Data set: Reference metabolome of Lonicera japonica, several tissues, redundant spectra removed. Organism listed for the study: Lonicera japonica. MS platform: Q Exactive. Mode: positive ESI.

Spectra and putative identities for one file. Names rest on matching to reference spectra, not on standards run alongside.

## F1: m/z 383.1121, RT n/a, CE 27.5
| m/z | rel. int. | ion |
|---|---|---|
| 67.055 | 5 | C5H7+ |
| 79.055 | 2 |  |
| 81.071 | 2 |  |
| 97.065 | 3 | C6H9O+ |
| 109.101 | 4 |  |
| 153.018 | 11 | C7H5O4+ |
| 203.034 | 3 | C11H7O4+ |
| 229.050 | 2 |  |
| 257.044 | 24 | C14H9O5+ |
| 258.052 | 10 | C14H10O5+• |
| 286.047 | 12 | C15H10O6+• |
| 287.055 | 42 | C15H11O6+ loss of C6H8O |
| 310.047 | 9 |  |
| 311.055 | 29 | C17H11O6+ loss of C4H8O |
| 313.070 | 2 |  |
| 323.055 | 3 |  |
| 339.086 | 58 | C19H15O6+ loss of C2H4O |
| 383.112 | 100 | C21H19O7+ (precursor) |
Assignment: Ion formula probably C21H19O7+. Confidence 0.75.

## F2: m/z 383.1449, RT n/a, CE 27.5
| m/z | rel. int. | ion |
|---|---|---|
| 85.029 | 40 | C4H5O2+ |
| 130.065 | 80 | C9H8N+ |
| 132.045 | 21 | C8H6NO+ |
| 144.081 | 31 | C10H10N+ |
| 145.076 | 28 | C9H9N2+ |
| 157.076 | 77 | C10H9N2+ |
| 158.060 | 58 | C10H8NO+ |
| 175.087 | 61 | C10H11N2O+ |
| 183.092 | 20 | C12H11N2+ |
| 199.087 | 16 | C12H11N2O+ |
| 200.071 | 22 | C12H10NO2+ |
| 203.082 | 100 | C11H11N2O2+ |
| 217.097 | 31 | C12H13N2O2+ |
| 221.092 | 43 | C11H13N2O3+ |
| 245.092 | 24 | C13H13N2O3+ |
| 263.103 | 38 | C13H15N2O4+ |
| 365.134 | 29 | C17H21N2O7+ loss of H2O |
| 383.145 | 22 | C17H23N2O8+ (precursor) |
Assignment: Ion C17H23N2O8+, likely [M+H]+ of C17H22N2O8; structure open. Confidence 0.93.

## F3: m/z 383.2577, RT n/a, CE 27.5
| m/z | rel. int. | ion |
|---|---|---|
| 81.071 | 38 | C6H9+ |
| 91.055 | 45 | C7H7+ |
| 93.070 | 100 | C7H9+ |
| 95.086 | 42 | C7H11+ |
| 105.070 | 84 | C8H9+ |
| 107.086 | 46 | C8H11+ |
| 109.065 | 30 | C7H9O+ |
| 119.086 | 57 | C9H11+ |
| 121.101 | 56 | C9H13+ |
| 131.086 | 33 | C10H11+ |
| 133.101 | 31 | C10H13+ |
| 145.101 | 37 | C11H13+ |
| 147.080 | 30 | C10H11O+ |
| 151.075 | 44 |  |
| 157.101 | 47 | C12H13+ |
| 165.091 | 48 |  |
| 221.153 | 88 |  |
| 383.258 | 84 | C25H35O3+ (precursor) |
Assignment: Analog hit: 5-[2-(furan-3-yl)ethyl]-8-hydroxy-5,6,8a-trimethyl-3,4,4a,6,7,8-hexahydronaphthalene-1-carboxylic acid | CC1CC(O)C2(C)C(C(=O)O)=CCCC2C1(C)CCc1ccoc1 | [M+H-H2O]+ | delta +68.0626 | +C5H8. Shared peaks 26, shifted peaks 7. That gives C25H35O3+. Treat the relationship as a lead only.

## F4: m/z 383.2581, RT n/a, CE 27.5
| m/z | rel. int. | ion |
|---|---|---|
| 67.055 | 37 | C5H7+ |
| 81.071 | 36 | C6H9+ |
| 91.055 | 47 | C7H7+ |
| 93.070 | 100 | C7H9+ |
| 95.086 | 48 | C7H11+ |
| 105.070 | 93 | C8H9+ |
| 107.086 | 50 | C8H11+ |
| 119.086 | 52 | C9H11+ |
| 121.101 | 50 | C9H13+ |
| 123.081 | 35 | C8H11O+ |
| 133.101 | 40 | C10H13+ |
| 145.101 | 38 | C11H13+ |
| 151.075 | 49 |  |
| 157.101 | 51 | C12H13+ |
| 165.091 | 52 |  |
| 203.143 | 36 | C14H19O+ |
| 221.154 | 92 |  |
| 383.257 | 74 | C25H35O3+ (precursor) |
Assignment: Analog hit: 5-[2-(furan-3-yl)ethyl]-8-hydroxy-5,6,8a-trimethyl-3,4,4a,6,7,8-hexahydronaphthalene-1-carboxylic acid | CC1CC(O)C2(C)C(C(=O)O)=CCCC2C1(C)CCc1ccoc1 | [M+H-H2O]+ | delta +68.0626 | +C5H8. (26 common, 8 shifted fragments) Ion formula C25H35O3+. Treat the relationship as a lead only.

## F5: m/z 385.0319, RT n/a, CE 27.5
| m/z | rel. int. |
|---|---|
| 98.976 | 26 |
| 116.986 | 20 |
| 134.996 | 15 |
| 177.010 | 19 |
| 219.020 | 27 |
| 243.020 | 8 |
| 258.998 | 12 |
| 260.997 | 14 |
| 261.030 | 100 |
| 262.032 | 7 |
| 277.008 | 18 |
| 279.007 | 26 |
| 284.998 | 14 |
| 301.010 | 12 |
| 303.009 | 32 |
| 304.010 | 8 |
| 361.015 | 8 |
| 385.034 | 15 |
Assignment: No confident match or formula.

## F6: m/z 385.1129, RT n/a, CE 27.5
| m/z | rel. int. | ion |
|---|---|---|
| 85.029 | 16 | C4H5O2+ |
| 103.055 | 9 | C8H7+ |
| 105.070 | 59 | C8H9+ |
| 115.055 | 18 | C9H7+ |
| 123.044 | 8 | C7H7O2+ |
| 133.065 | 62 | C9H9O+ |
| 145.065 | 7 | C10H9O+ |
| 161.060 | 100 | C10H9O2+ |
| 163.039 | 12 | C9H7O3+ |
| 167.070 | 27 | C9H11O3+ |
| 193.086 | 71 | C11H13O3+ |
| 205.086 | 8 | C12H13O3+ |
| 207.066 | 8 | C11H11O4+ |
| 223.024 | 7 | C10H7O6+ |
| 233.044 | 7 | C12H9O5+ |
| 251.092 | 26 | C13H15O5+ |
| 253.076 | 8 |  |
| 261.075 | 13 | C14H13O5+ |
Assignment: Ion C17H21O10+, likely [M+H]+ of C17H20O10; structure open. Confidence 0.94.

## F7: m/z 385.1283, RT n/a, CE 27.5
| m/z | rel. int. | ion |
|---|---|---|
| 151.039 | 52 | C8H7O3+ |
| 153.070 | 46 | C12H9+ |
| 165.055 | 47 | C9H9O3+ |
| 165.070 | 65 | C13H9+ |
| 181.065 | 52 | C13H9O+ |
| 205.101 | 50 | C16H13+ |
| 233.096 | 73 | C17H13O+ |
| 251.106 | 47 | C17H15O2+ |
| 261.091 | 77 | C18H13O2+ |
| 265.086 | 84 | C17H13O3+ |
| 279.102 | 97 | C18H15O3+ |
| 297.110 | 48 |  |
| 307.096 | 88 | C19H15O4+ loss of C2H6O3 |
| 325.108 | 82 | C19H17O5+ loss of C2H4O2 |
| 335.092 | 61 | C20H15O5+ loss of CH6O2 |
| 353.102 | 95 | C20H17O6+ loss of CH4O |
| 367.118 | 52 | C21H19O6+ loss of H2O |
| 385.127 | 100 | C21H21O7+ (precursor) |
Assignment: Ion formula probably C21H21O7+. Confidence 0.86.

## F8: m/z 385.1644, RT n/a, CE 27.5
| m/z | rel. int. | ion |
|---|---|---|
| 91.055 | 4 | C7H7+ |
| 115.054 | 5 | C9H7+ |
| 122.036 | 7 |  |
| 128.062 | 5 |  |
| 133.065 | 6 | C9H9O+ |
| 137.060 | 100 | C8H9O2+ |
| 143.086 | 8 | C11H11+ |
| 151.075 | 32 | C9H11O2+ |
| 171.080 | 11 | C12H11O+ |
| 175.075 | 36 | C11H11O2+ |
| 195.102 | 14 | C11H15O3+ |
| 203.070 | 5 | C12H11O3+ |
| 203.107 | 7 | C13H15O2+ |
| 317.117 | 4 | C21H17O3+ loss of CH8O3 |
| 323.127 | 7 |  |
| 335.127 | 5 |  |
| 367.154 | 11 |  |
| 385.166 | 7 | C22H25O6+ (precursor) |
Assignment: The ion is C22H25O6+. Confidence 1.00.

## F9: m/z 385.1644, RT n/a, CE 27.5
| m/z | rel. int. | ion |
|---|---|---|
| 91.055 | 16 | C7H7+ |
| 105.070 | 10 | C8H9+ |
| 107.050 | 13 | C7H7O+ |
| 129.070 | 9 | C10H9+ |
| 137.060 | 29 | C8H9O2+ |
| 151.076 | 16 | C9H11O2+ |
| 161.060 | 100 | C10H9O2+ |
| 161.096 | 16 | C11H13O+ |
| 167.070 | 27 | C9H11O3+ |
| 175.076 | 43 | C11H11O2+ |
| 189.091 | 39 | C12H13O2+ |
| 201.055 | 8 | C12H9O3+ |
| 207.101 | 25 | C12H15O3+ |
| 265.086 | 8 | C17H13O3+ |
| 279.102 | 9 | C18H15O3+ |
| 309.113 | 8 | C19H17O4+ loss of C3H8O2 |
| 311.128 | 22 | C19H19O4+ loss of C3H6O2 |
| 337.142 | 8 |  |
Assignment: The ion is C22H25O6+. Confidence 0.99.

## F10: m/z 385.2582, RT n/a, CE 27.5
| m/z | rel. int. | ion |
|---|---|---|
| 55.055 | 100 | C4H7+ |
| 67.055 | 80 | C5H7+ |
| 71.086 | 37 | C5H11+ |
| 79.055 | 77 | C6H7+ |
| 81.071 | 75 | C6H9+ |
| 83.050 | 39 | C5H7O+ |
| 83.086 | 56 | C6H11+ |
| 91.055 | 40 | C7H7+ |
| 93.070 | 52 | C7H9+ |
| 95.050 | 45 | C6H7O+ |
| 97.102 | 64 | C7H13+ |
| 107.086 | 50 | C8H11+ |
| 125.096 | 66 | C8H13O+ |
| 153.018 | 73 | C7H5O4+ |
| 163.112 | 47 | C11H15O+ |
| 189.112 | 78 | C9H17O4+ |
| 275.200 | 39 | C18H27O2+ |
| 293.211 | 100 | C18H29O3+ loss of C3H8O3 |
Assignment: The ion is C21H37O6+. Confidence 0.99.

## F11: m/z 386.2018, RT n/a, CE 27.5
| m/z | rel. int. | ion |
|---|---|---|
| 57.034 | 20 | C3H5O+ |
| 69.034 | 56 | C4H5O+ |
| 70.066 | 18 |  |
| 73.029 | 22 | C3H5O2+ |
| 85.029 | 100 | C4H5O2+ |
| 87.045 | 35 | C4H7O2+ |
| 95.050 | 61 | C6H7O+ |
| 97.029 | 63 | C5H5O2+ |
| 107.050 | 24 | C7H7O+ |
| 115.039 | 54 | C5H7O3+ |
| 120.081 | 20 |  |
| 127.039 | 27 | C6H7O3+ |
| 133.050 | 65 | C5H9O4+ |
| 137.060 | 52 | C8H9O2+ |
| 145.050 | 43 | C6H9O4+ |
| 147.044 | 19 | C9H7O2+ |
| 151.039 | 46 | C8H7O3+ |
| 224.126 | 18 |  |
Assignment: The ion is C15H32NO10+. Confidence 0.99.

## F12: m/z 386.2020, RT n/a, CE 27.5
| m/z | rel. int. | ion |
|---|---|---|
| 57.034 | 27 | C3H5O+ |
| 61.029 | 15 | C2H5O2+ |
| 69.034 | 26 | C4H5O+ |
| 73.029 | 56 | C3H5O2+ |
| 81.034 | 6 | C5H5O+ |
| 85.029 | 100 | C4H5O2+ |
| 91.039 | 6 | C3H7O3+ |
| 95.050 | 6 | C6H7O+ |
| 97.029 | 46 | C5H5O2+ |
| 109.029 | 8 | C6H5O2+ |
| 115.039 | 24 | C5H7O3+ |
| 127.039 | 25 | C6H7O3+ |
| 133.050 | 11 | C5H9O4+ |
| 137.060 | 11 | C8H9O2+ |
| 145.050 | 48 | C6H9O4+ |
| 163.060 | 28 | C6H11O5+ |
| 167.070 | 25 | C9H11O3+ |
| 224.063 | 7 |  |
Assignment: Ion C15H32NO10+, likely [M+NH4]+ of C15H28O10; structure open. Confidence 0.97.

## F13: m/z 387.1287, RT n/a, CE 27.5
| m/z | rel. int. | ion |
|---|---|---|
| 69.034 | 24 | C4H5O+ |
| 70.066 | 23 |  |
| 79.055 | 16 | C6H7+ |
| 85.029 | 32 | C4H5O2+ |
| 95.050 | 100 | C6H7O+ |
| 97.029 | 22 | C5H5O2+ |
| 107.050 | 47 | C7H7O+ |
| 123.044 | 19 | C7H7O2+ |
| 125.024 | 26 | C6H5O3+ |
| 135.044 | 17 | C8H7O2+ |
| 137.060 | 22 | C8H9O2+ |
| 139.039 | 36 | C7H7O3+ |
| 149.060 | 21 | C9H9O2+ |
| 151.039 | 91 | C8H7O3+ |
| 167.070 | 17 | C9H11O3+ |
| 177.055 | 21 | C10H9O3+ |
| 195.065 | 23 | C10H11O4+ |
| 207.138 | 17 | C13H19O2+ |
Assignment: Formula only (level 4): C17H22O10, [M+H]+.

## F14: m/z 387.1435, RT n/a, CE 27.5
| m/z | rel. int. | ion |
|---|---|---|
| 122.036 | 7 |  |
| 131.049 | 5 | C9H7O+ |
| 137.060 | 100 | C8H9O2+ |
| 145.065 | 4 | C10H9O+ |
| 151.039 | 8 | C8H7O3+ |
| 167.070 | 29 | C9H11O3+ |
| 173.060 | 4 | C11H9O2+ |
| 181.049 | 24 | C9H9O4+ |
| 191.070 | 9 | C11H11O3+ |
| 205.086 | 4 | C12H13O3+ |
| 305.080 | 6 |  |
| 319.096 | 5 |  |
| 337.107 | 11 | C20H17O5+ loss of CH6O2 |
| 339.124 | 4 | C20H19O5+ loss of CH4O2 |
| 351.122 | 6 |  |
| 357.133 | 14 | C20H21O6+ loss of CH2O |
| 369.132 | 5 |  |
| 387.143 | 33 | C21H23O7+ (precursor) |
Assignment: The ion is C21H23O7+. Confidence 1.00.

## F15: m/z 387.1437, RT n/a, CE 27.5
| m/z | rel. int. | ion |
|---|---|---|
| 94.042 | 3 |  |
| 103.054 | 3 |  |
| 117.070 | 2 |  |
| 122.036 | 8 |  |
| 131.050 | 3 |  |
| 137.060 | 100 | C8H9O2+ |
| 138.063 | 2 |  |
| 143.049 | 3 |  |
| 145.065 | 2 |  |
| 151.039 | 9 | C8H7O3+ |
| 163.075 | 3 |  |
| 167.070 | 11 | C9H11O3+ |
| 173.060 | 4 |  |
| 181.050 | 17 | C9H9O4+ |
| 191.070 | 10 | C11H11O3+ |
| 203.071 | 2 |  |
| 357.133 | 12 | C20H21O6+ loss of CH2O |
| 387.144 | 26 | C21H23O7+ (precursor) |
Assignment: The ion is C21H23O7+. Confidence 1.00.

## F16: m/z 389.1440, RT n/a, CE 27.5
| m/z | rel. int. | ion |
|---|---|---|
| 91.055 | 14 | C7H7+ |
| 95.050 | 16 | C6H7O+ |
| 103.055 | 64 | C8H7+ |
| 107.050 | 23 | C7H7O+ |
| 131.049 | 100 | C9H7O+ |
| 137.059 | 21 | C8H9O2+ |
| 151.039 | 15 | C8H7O3+ |
| 163.075 | 57 | C10H11O2+ |
| 167.071 | 21 | C9H11O3+ |
| 175.076 | 49 | C11H11O2+ |
| 181.050 | 37 | C9H9O4+ |
| 207.065 | 16 | C11H11O4+ |
| 209.080 | 15 | C11H13O4+ |
| 219.102 | 31 | C13H15O3+ |
| 255.112 | 16 |  |
| 283.107 | 17 |  |
| 329.113 | 49 |  |
| 357.106 | 25 |  |
Assignment: Ion C17H25O10+, likely [M+H]+ of C17H24O10; structure open. Confidence 1.00.
Structure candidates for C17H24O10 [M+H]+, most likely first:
  Geniposide, COC(=O)C1=COC(OC2OC(CO)C(O)C(O)C2O)C2C(CO)=CCC12, p=17%
  COc1cc(C2OC3OC(CO)C(O)C(O)C3OC2CO)cc(OC)c1O, p=3%
  something else, p=80%

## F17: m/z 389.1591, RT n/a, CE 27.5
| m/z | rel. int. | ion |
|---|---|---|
| 55.019 | 10 | C3H3O+ |
| 91.055 | 11 | C7H7+ |
| 95.050 | 14 | C6H7O+ |
| 119.050 | 7 | C8H7O+ |
| 123.044 | 12 | C7H7O2+ |
| 137.060 | 13 | C8H9O2+ |
| 145.065 | 8 | C10H9O+ |
| 151.075 | 35 | C9H11O2+ |
| 167.070 | 9 | C9H11O3+ |
| 175.075 | 100 | C11H11O2+ |
| 177.055 | 9 | C10H9O3+ |
| 181.050 | 19 | C9H9O4+ |
| 183.065 | 18 | C9H11O4+ |
| 195.102 | 37 | C11H15O3+ |
| 201.091 | 11 | C13H13O2+ |
| 209.081 | 13 | C11H13O4+ |
| 219.102 | 53 | C13H15O3+ |
| 389.159 | 18 | C21H25O7+ (precursor) |
Assignment: The ion is C21H25O7+. Confidence 1.00.

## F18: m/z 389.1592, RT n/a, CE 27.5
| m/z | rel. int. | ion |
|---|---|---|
| 55.019 | 37 | C3H3O+ |
| 65.039 | 10 | C5H5+ |
| 103.055 | 15 | C8H7+ |
| 107.049 | 9 | C7H7O+ |
| 129.070 | 10 | C10H9+ |
| 131.049 | 20 | C9H7O+ |
| 137.060 | 33 | C8H9O2+ |
| 149.060 | 11 | C9H9O2+ |
| 167.070 | 26 | C9H11O3+ |
| 175.076 | 16 | C11H11O2+ |
| 177.055 | 40 | C10H9O3+ |
| 181.050 | 100 | C9H9O4+ |
| 189.091 | 12 | C12H13O2+ |
| 209.081 | 63 | C11H13O4+ |
| 277.087 | 11 | C18H13O3+ |
| 339.129 | 11 |  |
| 371.148 | 14 |  |
| 389.162 | 41 | C21H25O7+ (precursor) |
Assignment: The ion is C21H25O7+. Class: Furanoid lignans. Confidence 1.00.

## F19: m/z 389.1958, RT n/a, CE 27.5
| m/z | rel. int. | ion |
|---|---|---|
| 67.055 | 35 | C5H7+ |
| 79.055 | 32 | C6H7+ |
| 81.071 | 31 | C6H9+ |
| 91.055 | 100 | C7H7+ |
| 93.070 | 26 | C7H9+ |
| 105.070 | 33 | C8H9+ |
| 117.070 | 72 | C9H9+ |
| 129.070 | 56 | C10H9+ |
| 131.086 | 71 | C10H11+ |
| 141.070 | 34 | C11H9+ |
| 143.086 | 28 | C11H11+ |
| 159.080 | 30 | C11H11O+ |
| 297.185 | 46 | C20H25O2+ loss of C2H4O4 |
| 315.195 | 36 | C20H27O3+ loss of C2H2O3 |
| 325.180 | 45 | C21H25O3+ loss of CH2O2 + H2O |
| 343.190 | 43 | C21H27O4+ loss of CH2O2 |
| 371.185 | 43 | C22H27O5+ loss of H2O |
| 389.196 | 48 | C22H29O6+ (precursor) |
Assignment: The ion is C22H29O6+. Confidence 0.99.

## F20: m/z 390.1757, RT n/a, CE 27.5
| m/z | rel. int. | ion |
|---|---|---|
| 69.034 | 6 |  |
| 69.904 | 9 |  |
| 69.908 | 12 |  |
| 79.055 | 6 | C6H7+ |
| 85.029 | 13 | C4H5O2+ |
| 91.055 | 7 | C7H7+ |
| 97.029 | 7 |  |
| 103.055 | 8 | C8H7+ |
| 105.070 | 51 | C8H9+ |
| 115.054 | 13 | C9H7+ |
| 133.065 | 53 | C9H9O+ |
| 137.060 | 14 |  |
| 147.044 | 6 | C9H7O2+ |
| 149.059 | 11 | C9H9O2+ |
| 161.060 | 100 | C10H9O2+ |
| 179.071 | 9 | C10H11O3+ |
| 193.086 | 67 | C11H13O3+ |
| 211.097 | 13 | C11H15O4+ |
Assignment: [M+NH4]+ of C17H24O9. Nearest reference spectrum Syringin, COc1cc(C=CCO)cc(OC)c1OC1OC(CO)C(O)C(O)C1O; the fit is partial, so an isomer is as likely. (Organooxygen compounds)
